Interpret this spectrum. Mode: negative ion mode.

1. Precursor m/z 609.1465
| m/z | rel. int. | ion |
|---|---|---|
| 59.014 | 85 | C2H3O2- |
| 73.030 | 13 | C3H5O2- |
| 85.029 | 5 | C4H5O2- |
| 110.001 | 6 |  |
| 117.035 | 4 | C8H5O- |
| 119.050 | 4 | C8H7O- |
| 165.991 | 4 |  |
| 175.040 | 4 | C10H7O3- |
| 200.048 | 4 |  |
| 239.034 | 4 |  |
| 283.025 | 5 |  |
| 284.033 | 50 | C15H8O6-• |
| 285.041 | 86 | C15H9O6- |
| 357.136 | 11 | C20H21O6- |
| 369.135 | 12 | C21H21O6- |
| 413.146 | 7 | C19H25O10- |
| 443.096 | 9 |  |
| 609.144 | 100 | C27H29O16- (precursor) |
-> Likely formula C27H30O16 ([M-H]-, ion C27H29O16-). Estimated probability 0.99. CE 27.5.
Structure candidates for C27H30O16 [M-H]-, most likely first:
  O=c1cc(-c2ccc(O)cc2)oc2cc(OC3OC(CO)C(O)C(O)C3OC3OC(CO)C(O)C(O)C3O)c(O)c(O)c12 (6%)
  O=c1cc(-c2ccc(O)cc2)oc2c(O)cc(OC3OC(CO)C(O)C(O)C3OC3C(O)OC(CO)C(O)C3O)c(O)c12 (4%)
  something else (90%)

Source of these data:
Source given for the study: Scutellaria barbata
Mass spectrometer: Q Exactive
Data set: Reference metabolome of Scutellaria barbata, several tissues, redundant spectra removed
